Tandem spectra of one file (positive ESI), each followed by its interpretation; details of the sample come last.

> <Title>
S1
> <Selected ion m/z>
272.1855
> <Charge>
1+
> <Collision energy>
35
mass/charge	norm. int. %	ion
58.0660	96.0	C3H8N+
70.0659	32.7	C4H8N+
81.0705	9.2	C6H9+ (C8H17NO4 lost)
84.0815	10.1	C5H10N+ (C9H16O4 lost)
102.0919	7.7	C5H12NO+ (C9H14O3 lost)
115.0394	8.4	C5H7O3+ (C9H19NO lost)
123.1172	33.7	C9H15+ (C5H11NO4 lost)
127.0869	18.0
140.1437	9.8	C9H18N+ (C5H8O4 lost)
155.0818	11.2
169.1339	8.4
215.1393	8.3
254.2484	13.2
272.1859	100.0	precursor
ID: Ion C14H26NO4+, likely [M+H]+ of C14H25NO4; structure open. RT 3.3 min.
Ranked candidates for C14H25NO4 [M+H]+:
CC1(C)CC(OC(=O)CCCC(=O)O)CC(C)(C)N1 (0.41)
COC(=O)CCC(=O)OC1CC(C)(C)NC(C)(C)C1 (0.22)
CC(CC(=O)OC1CC(C)(C)NC(C)(C)C1)C(=O)O (0.06)
something else (0.31)

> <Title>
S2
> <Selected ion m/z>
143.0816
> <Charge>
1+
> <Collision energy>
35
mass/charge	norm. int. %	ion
54.9340	28.3
57.0705	31.8	C4H9+ (C2H2N2O2 lost)
84.0815	87.3	C5H10N+ (CHNO2 lost)
98.0606	87.3	C5H8NO+ (CH3NO lost)
102.0555	41.8	C4H8NO2+ (C2H3N lost)
108.8862	28.7
136.9475	27.6
143.0817	100.0	precursor
ID: Ion formula C6H11N2O2+; adduct and structure open. RT 3.3 min.

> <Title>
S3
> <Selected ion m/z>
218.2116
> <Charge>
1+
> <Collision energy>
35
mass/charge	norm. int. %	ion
70.0659	7.5	C4H8N+ (C8H20O2 lost)
71.0692	2.6
72.0815	20.5	C4H10N+ (C8H18O2 lost)
74.0608	7.6	C3H8NO+ (C9H20O lost)
86.0971	10.1	C5H12N+ (C7H16O2 lost)
88.0763	8.5	C4H10NO+ (C8H18O lost)
102.0918	2.2	C5H12NO+ (C7H16O lost)
106.0868	6.2	C4H12NO2+ (C8H16 lost)
118.0865	2.7	C5H12NO2+ (C7H16 lost)
160.0758	2.6
164.0531	2.8
173.1288	2.2
200.2012	6.5	C12H26NO+ (H2O lost)
218.2117	100.0	precursor
ID: Ion formula C12H28NO2+; adduct and structure open. RT 3.4 min.

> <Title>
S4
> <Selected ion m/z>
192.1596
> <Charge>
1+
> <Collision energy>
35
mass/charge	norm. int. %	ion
59.0500	13.5	C3H7O+ (C6H15NO2 lost)
74.0608	23.6	C3H8NO+ (C6H14O2 lost)
93.0705	14.2	C7H9+ (C2H13NO3 lost)
95.0863	16.0	C7H11+ (C2H11NO3 lost)
98.0970	20.6	C6H12N+ (C3H10O3 lost)
107.0861	20.3	C8H11+ (CH11NO3 lost)
131.0858	18.3
133.1015	16.1
147.1170	15.0
156.1385	25.0	C9H18NO+ (2 H2O lost)
173.1328	24.1
174.1491	96.5	C9H20NO2+ (H2O lost)
175.1483	24.0
192.1596	100.0	precursor
ID: Ion formula C9H22NO3+; adduct and structure open. RT 3.3 min.
Ranked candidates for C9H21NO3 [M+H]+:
Triisopropanolamine, CC(O)CN(CC(C)O)CC(C)O (0.30)
something else (0.70)

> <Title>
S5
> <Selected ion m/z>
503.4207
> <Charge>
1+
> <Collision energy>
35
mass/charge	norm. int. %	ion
84.0814	3.4
91.0578	3.2
102.0918	3.5
118.0868	6.4	C5H12NO2+
120.0812	100.0	C8H10N+
121.0844	3.2
131.0495	2.8
149.0601	2.8
166.0866	64.2	C9H12NO2+
167.0556	2.7
167.0899	3.4
202.1075	6.0
299.0613	4.0
344.9767	2.6
ID: Ion C31H55N2O3+, likely [M+NH4]+ of C31H51NO3; structure open. RT 3.4 min.

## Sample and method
Organism: Bacteroides thetaiotaomicron
Mass spectrometer: Thermo Q-Exactive HF
Run details: material: microbial cells; treatment: 13C-labelled inulin tracer; method: HILIC-HRMS; time: 24 h; strain: ATCC 29148
Title: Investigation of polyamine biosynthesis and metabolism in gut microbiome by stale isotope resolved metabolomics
